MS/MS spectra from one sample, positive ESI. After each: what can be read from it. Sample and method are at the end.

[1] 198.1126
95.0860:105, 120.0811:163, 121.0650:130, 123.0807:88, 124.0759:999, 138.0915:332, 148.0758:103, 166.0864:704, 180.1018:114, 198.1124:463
The ion is C10H16NO3+. Estimated probability 1.00. It comes off at 208 s.
Annotated peaks: 95.0860: C7H11+ | 120.0811: C8H10N+ (C2H6O3 lost) | 121.0650: C8H9O+ (C2H7NO2 lost) | 123.0807: C8H11O+ (C2H5NO2 lost) | 124.0759: C7H10NO+ (C3H6O2 lost) | 138.0915: C8H12NO+ (C2H4O2 lost) | 148.0758: C9H10NO+ (CH6O2 lost) | 166.0864: C9H12NO2+ (CH4O lost) | 180.1018: C10H14NO2+ (H2O lost) | 198.1124: precursor

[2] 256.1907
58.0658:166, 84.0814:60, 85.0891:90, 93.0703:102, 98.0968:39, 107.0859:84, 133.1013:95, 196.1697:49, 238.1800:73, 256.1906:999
The ion is C14H26NO3+. Estimated probability 0.99. It comes off at 202 s.
Annotated peaks: 58.0658: C3H8N+ | 84.0814: C5H10N+ | 93.0703: C7H9+ | 98.0968: C6H12N+ | 107.0859: C8H11+ | 133.1013: C10H13+ | 196.1697: C12H22NO+ (C2H4O2 lost) | 238.1800: C14H24NO2+ (H2O lost) | 256.1906: precursor

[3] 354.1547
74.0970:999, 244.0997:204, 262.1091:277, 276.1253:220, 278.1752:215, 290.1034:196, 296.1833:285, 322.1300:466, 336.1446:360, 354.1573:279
Tentative composition C17H24NO7+. Estimated probability 0.89. It comes off at 217 s.
Annotated peaks: 74.0970: C4H12N+ | 290.1034: C15H16NO5+ (C2H8O2 lost) | 322.1300: C16H20NO6+ (CH4O lost) | 336.1446: C17H22NO6+ (H2O lost) | 354.1573: precursor

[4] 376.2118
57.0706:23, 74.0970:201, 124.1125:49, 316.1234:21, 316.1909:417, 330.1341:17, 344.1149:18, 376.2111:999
The ion is C21H30NO5+. Estimated probability 0.98. It comes off at 202 s.
Annotated peaks: 57.0706: C4H9+ | 74.0970: C4H12N+ | 124.1125: C8H14N+ | 316.1909: C19H26NO3+ (C2H4O2 lost) | 376.2111: precursor

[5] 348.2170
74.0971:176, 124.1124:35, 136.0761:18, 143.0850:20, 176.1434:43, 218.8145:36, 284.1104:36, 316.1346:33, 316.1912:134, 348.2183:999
The ion is C20H30NO4+. Estimated probability 0.99. It comes off at 193 s.
Annotated peaks: 74.0971: C4H12N+ | 124.1124: C8H14N+ | 136.0761: C8H10NO+ | 143.0850: C11H11+ | 176.1434: C12H18N+ | 316.1912: C19H26NO3+ (CH4O lost) | 348.2183: precursor

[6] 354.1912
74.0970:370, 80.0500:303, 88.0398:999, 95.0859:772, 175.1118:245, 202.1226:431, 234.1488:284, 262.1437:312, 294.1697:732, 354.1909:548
Likely formula C18H27NO6 ([M+H]+, ion C18H28NO6+). Estimated probability 0.95. It comes off at 232 s.
Annotated peaks: 74.0970: C4H12N+ | 80.0500: C5H6N+ | 88.0398: C3H6NO2+ | 95.0859: C7H11+ | 175.1118: C12H15O+ | 202.1226: C13H16NO+ | 234.1488: C14H20NO2+ | 262.1437: C15H20NO3+ (C3H8O3 lost) | 294.1697: C16H24NO4+ (C2H4O2 lost) | 354.1909: precursor
Chance of each structure for C18H27NO6 [M+H]+: COC(=O)CC1C(C(C)=CC=CC(C)C(=O)OC)CNC1C(=O)OC (in silico) 14% | none of these 86%

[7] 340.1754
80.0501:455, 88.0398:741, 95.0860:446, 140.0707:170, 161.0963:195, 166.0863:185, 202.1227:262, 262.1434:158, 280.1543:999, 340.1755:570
Likely formula C17H25NO6 ([M+H]+, ion C17H26NO6+). Class: Carboxylic acids and derivatives. Estimated probability 0.90. It comes off at 199 s.
Annotated peaks: 80.0501: C5H6N+ | 88.0398: C3H6NO2+ | 95.0860: C7H11+ | 140.0707: C7H10NO2+ | 161.0963: C11H13O+ | 166.0863: C9H12NO2+ | 202.1227: C13H16NO+ | 262.1434: C15H20NO3+ (C2H6O3 lost) | 280.1543: C15H22NO4+ (C2H4O2 lost) | 340.1755: precursor

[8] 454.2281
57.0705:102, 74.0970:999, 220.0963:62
No confident match or formula. It comes off at 212 s.

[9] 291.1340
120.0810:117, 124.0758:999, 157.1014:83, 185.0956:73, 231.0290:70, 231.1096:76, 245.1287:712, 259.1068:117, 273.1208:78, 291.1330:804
The ion is C15H19N2O4+. Estimated probability 0.97. It comes off at 200 s.
Annotated peaks: 120.0810: C8H10N+ | 124.0758: C7H10NO+ | 157.1014: C12H13+ | 185.0956: C13H13O+ | 245.1287: C14H17N2O2+ (CH2O2 lost) | 291.1330: precursor

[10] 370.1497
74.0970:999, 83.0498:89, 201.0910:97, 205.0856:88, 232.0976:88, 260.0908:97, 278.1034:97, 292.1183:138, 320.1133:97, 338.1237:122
The ion is C17H24NO8+. Estimated probability 0.95. It comes off at 216 s.
Annotated peaks: 83.0498: C5H7O+ | 201.0910: C13H13O2+ | 205.0856: C12H13O3+ | 232.0976: C13H14NO3+ | 278.1034: C14H16NO5+ (C3H8O3 lost) | 292.1183: C15H18NO5+ (C2H6O3 lost) | 320.1133: C16H18NO6+ (CH6O2 lost) | 338.1237: C16H20NO7+ (CH4O lost)

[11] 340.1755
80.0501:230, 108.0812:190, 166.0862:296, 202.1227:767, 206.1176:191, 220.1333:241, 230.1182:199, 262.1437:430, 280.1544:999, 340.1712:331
Likely formula C17H25NO6 ([M+H]+, ion C17H26NO6+). Class: Carboxylic acids and derivatives. Estimated probability 0.92. It comes off at 194 s.
Annotated peaks: 80.0501: C5H6N+ | 108.0812: C7H10N+ | 166.0862: C9H12NO2+ | 202.1227: C13H16NO+ | 206.1176: C12H16NO2+ | 220.1333: C13H18NO2+ | 230.1182: C14H16NO2+ | 262.1437: C15H20NO3+ (C2H6O3 lost) | 280.1544: C15H22NO4+ (C2H4O2 lost)

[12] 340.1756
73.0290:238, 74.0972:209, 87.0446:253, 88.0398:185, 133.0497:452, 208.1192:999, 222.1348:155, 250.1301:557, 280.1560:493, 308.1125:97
The ion is C17H26NO6+. Estimated probability 0.99. It comes off at 188 s.
Annotated peaks: 73.0290: C3H5O2+ | 74.0972: C4H12N+ | 87.0446: C4H7O2+ | 88.0398: C3H6NO2+ | 133.0497: C5H9O4+ | 208.1192: C8H18NO5+ | 222.1348: C9H20NO5+

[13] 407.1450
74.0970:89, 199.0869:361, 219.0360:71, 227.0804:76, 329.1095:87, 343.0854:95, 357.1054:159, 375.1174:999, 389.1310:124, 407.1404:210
No confident match or formula. It comes off at 187 s.

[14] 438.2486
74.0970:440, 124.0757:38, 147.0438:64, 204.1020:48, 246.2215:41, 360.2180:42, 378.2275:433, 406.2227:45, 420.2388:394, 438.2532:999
Unassigned. It comes off at 233 s.

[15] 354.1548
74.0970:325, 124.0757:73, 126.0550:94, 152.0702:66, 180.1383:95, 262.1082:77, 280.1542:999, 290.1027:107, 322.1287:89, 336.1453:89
Likely formula C17H23NO7 ([M+H]+, ion C17H24NO7+). Estimated probability 0.91. It comes off at 199 s.
Annotated peaks: 74.0970: C4H12N+ | 124.0757: C7H10NO+ | 126.0550: C6H8NO2+ | 152.0702: C8H10NO2+ | 180.1383: C11H18NO+ | 262.1082: C14H16NO4+ (C3H8O3 lost) | 280.1542: C15H22NO4+ (C2H2O3 lost) | 290.1027: C15H16NO5+ (C2H8O2 lost) | 322.1287: C16H20NO6+ (CH4O lost) | 336.1453: C17H22NO6+ (H2O lost)

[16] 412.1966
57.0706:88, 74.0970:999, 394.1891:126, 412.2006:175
Unassigned. It comes off at 203 s.

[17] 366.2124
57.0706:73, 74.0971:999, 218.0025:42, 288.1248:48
Unknown. It comes off at 186 s.

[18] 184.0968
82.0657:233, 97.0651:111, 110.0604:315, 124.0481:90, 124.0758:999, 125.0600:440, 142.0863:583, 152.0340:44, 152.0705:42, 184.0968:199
The ion is C9H14NO3+. Estimated probability 0.99. It comes off at 228 s.
Annotated peaks: 82.0657: C5H8N+ | 97.0651: C6H9O+ (C3H5NO2 lost) | 110.0604: C6H8NO+ (C3H6O2 lost) | 124.0758: C7H10NO+ (C2H4O2 lost) | 125.0600: C7H9O2+ (C2H5NO lost) | 142.0863: C7H12NO2+ (C2H2O lost) | 152.0705: C8H10NO2+ (CH4O lost) | 184.0968: precursor

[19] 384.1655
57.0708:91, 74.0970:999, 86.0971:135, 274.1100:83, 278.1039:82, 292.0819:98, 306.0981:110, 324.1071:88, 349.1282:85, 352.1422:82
The ion is C18H26NO8+. Estimated probability 0.95. It comes off at 216 s.
Annotated peaks: 57.0708: C4H9+ | 306.0981: C15H16NO6+ (C3H10O2 lost) | 349.1282: C18H21O7+ (H2O + NH3 lost)

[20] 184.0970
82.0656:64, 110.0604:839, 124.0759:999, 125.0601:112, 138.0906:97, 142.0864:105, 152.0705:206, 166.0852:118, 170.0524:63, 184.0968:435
Likely formula C9H13NO3 ([M+H]+, ion C9H14NO3+). Estimated probability 0.79. It comes off at 193 s.
Annotated peaks: 82.0656: C5H8N+ | 110.0604: C6H8NO+ (C3H6O2 lost) | 124.0759: C7H10NO+ (C2H4O2 lost) | 125.0601: C7H9O2+ (C2H5NO lost) | 138.0906: C8H12NO+ (CH2O2 lost) | 142.0864: C7H12NO2+ (C2H2O lost) | 152.0705: C8H10NO2+ (CH4O lost) | 184.0968: precursor

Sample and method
Source given for the study: environmental samples
Mass spectrometer: Q Exactive HF
Preparation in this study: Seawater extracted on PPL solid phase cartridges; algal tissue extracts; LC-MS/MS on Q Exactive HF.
Material: seawater dissolved organic matter
Extract: PPL solid phase extraction
Setting: kelp forest site 1
Water position: Mid_water
Title: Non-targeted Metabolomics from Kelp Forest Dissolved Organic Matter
